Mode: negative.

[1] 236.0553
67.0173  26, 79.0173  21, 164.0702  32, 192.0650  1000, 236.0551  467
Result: Likely formula C11H11NO5 ([M-H]-, ion C11H10NO5-). RT = 243 s Collision energy 30.
Structure candidates for C11H11NO5 [M-H]-, most likely first: O=C(CN1C(=O)CCC1C(=O)O)c1ccco1 (0.28); 1-(furan-2-carbonyl)-5-oxopiperidine-2-carboxylic acid, O=C1CCC(C(=O)O)N(C(=O)c2ccco2)C1 (0.06); none of these (0.66)
Assigned peaks: 192.0650 C10H10NO3-; 236.0551 C11H10NO5- (precursor)

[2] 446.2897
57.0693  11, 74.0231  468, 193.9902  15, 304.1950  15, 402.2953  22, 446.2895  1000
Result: Likely formula C26H41NO5 ([M-H]-, ion C26H40NO5-). RT = 245 s Collision energy 30.
Assigned peaks: 74.0231 C2H4NO2-; 402.2953 C25H40NO3-; 446.2895 C26H40NO5- (precursor)

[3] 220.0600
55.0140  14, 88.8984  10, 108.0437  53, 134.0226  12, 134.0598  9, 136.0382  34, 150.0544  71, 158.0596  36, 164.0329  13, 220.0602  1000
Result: Best ion formula, uncertain: C11H10NO4-. RT = 245 s Collision energy 30.
Assigned peaks: 108.0437 C6H6NO-; 134.0226 C7H4NO2-; 134.0598 C8H8NO-; 136.0382 C7H6NO2-; 150.0544 C8H8NO2-; 158.0596 C10H8NO-; 164.0329 C8H6NO3-; 220.0602 C11H10NO4- (precursor)

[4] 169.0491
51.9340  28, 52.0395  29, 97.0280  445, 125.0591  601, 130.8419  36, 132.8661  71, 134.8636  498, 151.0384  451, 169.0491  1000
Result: Ion formula C8H9O4-; adduct and structure open. RT = 246 s Collision energy 30.
Assigned peaks: 97.0280 C5H5O2-; 125.0591 C7H9O2-; 151.0384 C8H7O3-; 169.0491 C8H9O4- (precursor)

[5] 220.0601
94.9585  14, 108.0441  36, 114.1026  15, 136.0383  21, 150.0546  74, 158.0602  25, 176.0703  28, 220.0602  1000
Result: Best ion formula, uncertain: C11H10NO4-. RT = 248 s Collision energy 30.
Assigned peaks: 108.0441 C6H6NO-; 136.0383 C7H6NO2-; 150.0546 C8H8NO2-; 158.0602 C10H8NO-; 176.0703 C10H10NO2-; 220.0602 C11H10NO4- (precursor)

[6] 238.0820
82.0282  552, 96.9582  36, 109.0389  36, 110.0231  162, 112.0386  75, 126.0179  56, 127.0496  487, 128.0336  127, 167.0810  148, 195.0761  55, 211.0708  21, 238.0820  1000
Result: Ion formula C10H12N3O4-; adduct and structure open. Likely class: Carboxylic acids and derivatives. RT = 249 s Collision energy 30.
Assigned peaks: 82.0282 C4H4NO-; 109.0389 C5H5N2O-; 110.0231 C5H4NO2-; 112.0386 C5H6NO2-; 126.0179 C5H4NO3-; 127.0496 C5H7N2O2-; 128.0336 C5H6NO3-; 167.0810 C8H11N2O2-; 195.0761 C9H11N2O3-; 238.0820 C10H12N3O4- (precursor)

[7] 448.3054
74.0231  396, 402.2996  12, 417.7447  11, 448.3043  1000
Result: Ion formula C26H42NO5-; adduct and structure open. Likely class: Steroids and steroid derivatives. RT = 250 s Collision energy 30.
Assigned peaks: 74.0231 C2H4NO2-; 448.3043 C26H42NO5- (precursor)

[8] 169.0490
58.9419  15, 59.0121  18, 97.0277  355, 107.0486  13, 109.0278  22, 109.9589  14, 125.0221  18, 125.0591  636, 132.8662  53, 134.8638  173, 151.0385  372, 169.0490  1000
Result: Ion formula C8H9O4-; adduct and structure open. RT = 250 s Collision energy 30.
Assigned peaks: 97.0277 C5H5O2-; 125.0591 C7H9O2-; 151.0385 C8H7O3-; 169.0490 C8H9O4- (precursor)

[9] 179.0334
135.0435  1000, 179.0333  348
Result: Likely formula C9H8O4 ([M-H]-, ion C9H7O4-). RT = 250 s Collision energy 30.
Structure candidates for C9H8O4 [M-H]-, most likely first: Caffeic acid, O=C(O)C=Cc1ccc(O)c(O)c1 (0.34); Umbellic acid, O=C(O)C=Cc1ccc(O)cc1O (0.07); 2,3-Dihydroxycinnamic acid, O=C(O)C=Cc1cccc(O)c1O (0.04); none of these (0.55)
Assigned peaks: 135.0435 C8H7O2-; 179.0333 C9H7O4- (precursor)

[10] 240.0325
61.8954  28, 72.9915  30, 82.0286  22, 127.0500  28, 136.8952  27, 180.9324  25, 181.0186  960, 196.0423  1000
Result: Best ion formula, uncertain: C10H10NO4S-. RT = 252 s Collision energy 30.
Assigned peaks: 196.0423 C9H10NO2S-

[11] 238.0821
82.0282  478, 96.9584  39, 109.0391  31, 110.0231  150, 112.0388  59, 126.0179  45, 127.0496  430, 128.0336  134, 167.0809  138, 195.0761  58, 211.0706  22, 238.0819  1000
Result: Ion formula C10H12N3O4-; adduct and structure open. Likely class: Carboxylic acids and derivatives. RT = 253 s Collision energy 30.
Assigned peaks: 82.0282 C4H4NO-; 109.0391 C5H5N2O-; 110.0231 C5H4NO2-; 112.0388 C5H6NO2-; 126.0179 C5H4NO3-; 127.0496 C5H7N2O2-; 128.0336 C5H6NO3-; 167.0809 C8H11N2O2-; 195.0761 C9H11N2O3-; 211.0706 C9H11N2O4-; 238.0819 C10H12N3O4- (precursor)

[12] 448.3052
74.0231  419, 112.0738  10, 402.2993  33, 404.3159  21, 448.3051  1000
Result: Ion formula C26H42NO5-; adduct and structure open. Likely class: Steroids and steroid derivatives. RT = 253 s Collision energy 30.
Assigned peaks: 74.0231 C2H4NO2-; 402.2993 C25H40NO3-; 404.3159 C25H42NO3-; 448.3051 C26H42NO5- (precursor)

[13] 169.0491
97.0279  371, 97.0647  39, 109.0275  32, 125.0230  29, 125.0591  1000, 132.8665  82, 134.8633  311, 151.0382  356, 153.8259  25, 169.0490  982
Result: Ion formula C8H9O4-; adduct and structure open. RT = 253 s Collision energy 30.
Assigned peaks: 97.0279 C5H5O2-; 125.0591 C7H9O2-; 151.0382 C8H7O3-; 169.0490 C8H9O4- (precursor)

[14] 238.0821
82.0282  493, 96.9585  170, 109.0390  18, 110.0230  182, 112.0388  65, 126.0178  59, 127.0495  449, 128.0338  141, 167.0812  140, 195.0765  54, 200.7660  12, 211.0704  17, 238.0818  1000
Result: Ion formula C10H12N3O4-; adduct and structure open. Likely class: Carboxylic acids and derivatives. RT = 256 s Collision energy 30.
Assigned peaks: 82.0282 C4H4NO-; 110.0230 C5H4NO2-; 112.0388 C5H6NO2-; 126.0178 C5H4NO3-; 127.0495 C5H7N2O2-; 128.0338 C5H6NO3-; 167.0812 C8H11N2O2-; 195.0765 C9H11N2O3-; 238.0818 C10H12N3O4- (precursor)

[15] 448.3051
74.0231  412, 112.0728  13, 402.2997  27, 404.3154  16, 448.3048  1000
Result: Ion formula C26H42NO5-; adduct and structure open. Likely class: Steroids and steroid derivatives. RT = 256 s Collision energy 30.
Assigned peaks: 74.0231 C2H4NO2-; 402.2997 C25H40NO3-; 448.3048 C26H42NO5- (precursor)

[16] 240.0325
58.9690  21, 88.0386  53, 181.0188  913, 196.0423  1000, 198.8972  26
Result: Likely formula C10H11NO4S ([M-H]-, ion C10H10NO4S-). RT = 259 s Collision energy 30.
Assigned peaks: 88.0386 C3H6NO2-; 196.0423 C9H10NO2S-

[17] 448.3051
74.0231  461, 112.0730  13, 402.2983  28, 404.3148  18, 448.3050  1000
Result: Ion formula C26H42NO5-; adduct and structure open. Likely class: Steroids and steroid derivatives. RT = 259 s Collision energy 30.
Assigned peaks: 74.0231 C2H4NO2-; 402.2983 C25H40NO3-; 404.3148 C25H42NO3-; 448.3050 C26H42NO5- (precursor)

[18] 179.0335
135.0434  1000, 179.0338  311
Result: Likely formula C9H8O4 ([M-H]-, ion C9H7O4-). RT = 260 s Collision energy 30.
Structure candidates for C9H8O4 [M-H]-, most likely first: Phenylmalonic acid, O=C(O)C(C(=O)O)c1ccccc1 (0.15); Caffeic acid, O=C(O)C=Cc1ccc(O)c(O)c1 (0.08); COC(=O)c1ccc(C(=O)O)cc1 (0.08); Umbellic acid, O=C(O)C=Cc1ccc(O)cc1O (0.06); Homophthalic acid, O=C(O)Cc1ccccc1C(=O)O (0.05); none of these (0.58)
Assigned peaks: 135.0434 C8H7O2-; 179.0338 C9H7O4- (precursor)

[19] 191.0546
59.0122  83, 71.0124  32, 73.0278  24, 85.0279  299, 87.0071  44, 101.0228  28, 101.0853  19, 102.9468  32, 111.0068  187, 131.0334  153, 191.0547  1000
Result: Best ion formula, uncertain: C7H11O6-. RT = 260 s Collision energy 30.
Assigned peaks: 59.0122 C2H3O2-; 71.0124 C3H3O2-; 73.0278 C3H5O2-; 85.0279 C4H5O2-; 87.0071 C3H3O3-; 101.0228 C4H5O3-; 111.0068 C5H3O3-; 131.0334 C5H7O4-; 191.0547 C7H11O6- (precursor)

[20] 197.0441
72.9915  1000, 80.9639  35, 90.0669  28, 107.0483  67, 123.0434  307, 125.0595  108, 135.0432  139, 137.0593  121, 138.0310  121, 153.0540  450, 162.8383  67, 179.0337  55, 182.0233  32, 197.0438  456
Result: Ion formula C9H9O5-; adduct and structure open. RT = 260 s Collision energy 30.
Assigned peaks: 72.9915 C2HO3-; 107.0483 C7H7O-; 123.0434 C7H7O2-; 125.0595 C7H9O2-; 135.0432 C8H7O2-; 153.0540 C8H9O3-; 179.0337 C9H7O4-; 197.0438 C9H9O5- (precursor)

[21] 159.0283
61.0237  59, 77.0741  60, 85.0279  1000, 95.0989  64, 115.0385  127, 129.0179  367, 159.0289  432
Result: Ion formula C6H7O5-; adduct and structure open. RT = 262 s Collision energy 30.
Assigned peaks: 85.0279 C4H5O2-; 115.0385 C5H7O3-; 129.0179 C5H5O4-; 159.0289 C6H7O5- (precursor)

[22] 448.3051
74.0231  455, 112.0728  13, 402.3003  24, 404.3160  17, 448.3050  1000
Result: Ion formula C26H42NO5-; adduct and structure open. Likely class: Steroids and steroid derivatives. RT = 263 s Collision energy 30.
Assigned peaks: 74.0231 C2H4NO2-; 402.3003 C25H40NO3-; 448.3050 C26H42NO5- (precursor)

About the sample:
Source: Homo sapiens
Acquired on: Thermo Q Exactive Plus Orbitrap
Study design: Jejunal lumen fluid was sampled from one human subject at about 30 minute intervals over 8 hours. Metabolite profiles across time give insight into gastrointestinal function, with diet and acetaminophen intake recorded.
Time: time point 13
Method: HILIC, negative mode
Material: jejunum lumen supernatant
Sample: factor: Time point 13
Data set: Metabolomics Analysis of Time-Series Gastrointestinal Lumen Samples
